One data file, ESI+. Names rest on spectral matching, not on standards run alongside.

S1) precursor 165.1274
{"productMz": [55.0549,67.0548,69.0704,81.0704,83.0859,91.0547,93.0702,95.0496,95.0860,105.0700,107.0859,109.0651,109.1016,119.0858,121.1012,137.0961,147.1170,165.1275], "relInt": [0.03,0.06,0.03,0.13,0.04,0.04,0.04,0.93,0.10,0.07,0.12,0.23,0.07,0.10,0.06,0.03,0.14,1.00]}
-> Fragment formulas: 147.1170 C11H15+, 109.0651 C7H9O+, 95.0496 C6H7O+. Composition C11H17O+; not identified further. Elutes at 683 s.

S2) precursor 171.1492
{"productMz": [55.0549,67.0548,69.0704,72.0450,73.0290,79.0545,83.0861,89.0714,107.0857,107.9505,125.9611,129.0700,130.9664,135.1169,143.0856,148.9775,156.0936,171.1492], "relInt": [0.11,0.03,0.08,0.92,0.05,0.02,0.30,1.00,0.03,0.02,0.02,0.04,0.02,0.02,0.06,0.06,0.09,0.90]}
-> Main product ions: 89.0714 C3H9N2O+, 83.0861 C6H11+, 72.0450 C3H6NO+, 55.0549 C4H7+. Likely formula C9H18N2O ([M+H]+, ion C9H19N2O+). Elutes at 684 s.
Possible structures for C9H18N2O [M+H]+ (probability): 3-Cyclohexyl-1,1-dimethylurea, CN(C)C(=O)NC1CCCCC1 (0.49) | something else (0.51)

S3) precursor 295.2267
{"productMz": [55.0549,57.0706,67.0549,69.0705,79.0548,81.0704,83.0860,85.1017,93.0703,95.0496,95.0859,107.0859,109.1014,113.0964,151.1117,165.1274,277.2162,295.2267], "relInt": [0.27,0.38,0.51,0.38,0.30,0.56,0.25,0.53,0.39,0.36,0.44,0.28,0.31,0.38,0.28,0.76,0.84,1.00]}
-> Fragments: 277.2162 C18H29O2+, 165.1274 C11H17O+, 95.0859 C7H11+, 85.1017 C6H13+, 81.0704 C6H9+, 67.0549 C5H7+. Composition C18H31O3+; not identified further. Elutes at 684 s.

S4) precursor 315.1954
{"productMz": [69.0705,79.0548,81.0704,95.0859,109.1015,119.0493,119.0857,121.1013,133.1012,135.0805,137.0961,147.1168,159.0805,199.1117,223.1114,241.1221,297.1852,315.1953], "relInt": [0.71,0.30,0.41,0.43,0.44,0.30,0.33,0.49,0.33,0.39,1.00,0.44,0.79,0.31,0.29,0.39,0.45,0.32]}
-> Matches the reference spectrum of 4-Oxoretinoic acid. Formula C20H26O3, ion [M+H]+, structure CC(C=CC1=C(C)C(=O)CCC1(C)C)=CC=CC(C)=CC(=O)O. Elutes at 685 s.

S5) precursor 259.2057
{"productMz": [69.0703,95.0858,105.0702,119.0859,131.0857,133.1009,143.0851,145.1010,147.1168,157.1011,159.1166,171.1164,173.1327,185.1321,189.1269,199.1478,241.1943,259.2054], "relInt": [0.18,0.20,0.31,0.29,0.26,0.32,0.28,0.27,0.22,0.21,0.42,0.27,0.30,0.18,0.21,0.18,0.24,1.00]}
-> Main product ions: 173.1327 C13H17+, 159.1166 C12H15+, 143.0851 C11H11+, 133.1009 C10H13+, 119.0859 C9H11+, 105.0702 C8H9+. Composition C18H27O+; not identified further. Likely class: Fatty Acyls. Elutes at 686 s.

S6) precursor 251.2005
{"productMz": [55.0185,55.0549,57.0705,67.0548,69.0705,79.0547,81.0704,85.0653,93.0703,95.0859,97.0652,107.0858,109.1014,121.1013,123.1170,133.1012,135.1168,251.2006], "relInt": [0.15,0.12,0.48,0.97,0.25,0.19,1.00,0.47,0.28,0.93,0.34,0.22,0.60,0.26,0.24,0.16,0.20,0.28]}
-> Peaks explained: 109.1014 C8H13+, 95.0859 C7H11+, 85.0653 C5H9O+, 81.0704 C6H9+, 67.0548 C5H7+, 57.0705 C4H9+. Composition C16H27O2+; not identified further. Elutes at 686 s.

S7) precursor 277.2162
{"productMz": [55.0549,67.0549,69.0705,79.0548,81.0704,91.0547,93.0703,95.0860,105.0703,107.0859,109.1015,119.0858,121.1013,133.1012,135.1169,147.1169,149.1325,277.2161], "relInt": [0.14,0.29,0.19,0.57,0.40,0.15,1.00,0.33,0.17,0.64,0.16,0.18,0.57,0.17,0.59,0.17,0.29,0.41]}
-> Main product ions: 135.1169 C10H15+, 121.1013 C9H13+, 107.0859 C8H11+, 93.0703 C7H9+. Composition C18H29O2+; not identified further. Elutes at 687 s.

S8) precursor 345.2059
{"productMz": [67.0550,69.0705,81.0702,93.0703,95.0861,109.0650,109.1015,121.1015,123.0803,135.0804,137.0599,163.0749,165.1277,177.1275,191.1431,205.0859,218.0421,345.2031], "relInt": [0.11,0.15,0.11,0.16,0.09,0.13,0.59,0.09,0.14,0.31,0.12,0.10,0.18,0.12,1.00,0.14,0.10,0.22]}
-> Fragment formulas: 191.1431 C13H19O+, 165.1277 C11H17O+, 135.0804 C9H11O+, 109.1015 C8H13+, 93.0703 C7H9+, 69.0705 C5H9+. Composition C21H29O4+; not identified further. Elutes at 689 s.

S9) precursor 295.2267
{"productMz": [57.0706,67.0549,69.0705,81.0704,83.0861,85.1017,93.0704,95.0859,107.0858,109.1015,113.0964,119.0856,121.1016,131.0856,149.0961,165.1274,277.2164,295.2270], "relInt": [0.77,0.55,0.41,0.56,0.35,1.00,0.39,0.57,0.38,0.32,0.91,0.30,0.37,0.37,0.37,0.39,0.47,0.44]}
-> Composition C18H31O3+; not identified further. Elutes at 689 s.
Possible structures for C18H30O3 [M+H]+ (probability): 8-(5-hexylfuran-2-yl)octanoic acid, CCCCCCc1ccc(CCCCCCCC(=O)O)o1 (0.23) | something else (0.77)

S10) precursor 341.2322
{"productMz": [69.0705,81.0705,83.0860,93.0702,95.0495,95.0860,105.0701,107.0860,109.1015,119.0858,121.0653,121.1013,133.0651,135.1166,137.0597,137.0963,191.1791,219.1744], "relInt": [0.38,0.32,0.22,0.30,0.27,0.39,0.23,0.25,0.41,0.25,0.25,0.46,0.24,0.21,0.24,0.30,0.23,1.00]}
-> Main product ions: 219.1744 C15H23O+, 121.1013 C9H13+. Composition C19H33O5+; not identified further. Elutes at 690 s.

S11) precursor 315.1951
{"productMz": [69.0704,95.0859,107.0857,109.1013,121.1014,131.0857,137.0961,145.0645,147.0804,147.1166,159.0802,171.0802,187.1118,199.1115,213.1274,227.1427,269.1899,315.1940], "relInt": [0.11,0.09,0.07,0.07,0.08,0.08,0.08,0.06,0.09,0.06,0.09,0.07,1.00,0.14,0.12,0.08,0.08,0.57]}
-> Fragment formulas: 213.1274 C15H17O+, 199.1115 C14H15O+, 187.1118 C13H15O+. C20H26O3, [M+H]+: 1,4a-dimethyl-9-oxo-7-propan-2-yl-3,4,10,10a-tetrahydro-2H-phenanthrene-1-carboxylic acid or an isomer (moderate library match). CC(C)c1ccc2c(c1)C(=O)CC1C(C)(C(=O)O)CCCC21C. Elutes at 690 s.

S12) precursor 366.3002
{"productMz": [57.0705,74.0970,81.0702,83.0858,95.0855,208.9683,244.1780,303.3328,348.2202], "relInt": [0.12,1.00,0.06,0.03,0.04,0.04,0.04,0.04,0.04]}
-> Fragments: 74.0970 C4H12N+, 57.0705 C4H9+. Composition C22H40NO3+; not identified further. Elutes at 690 s.

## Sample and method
Organism: Chlorogloeopsis fritschii PCC 6912
Mass spectrometer: Q Exactive HF
Extract: solid phase extraction
Setting: shaking flask culture
Material: culture supernatant
Dataset: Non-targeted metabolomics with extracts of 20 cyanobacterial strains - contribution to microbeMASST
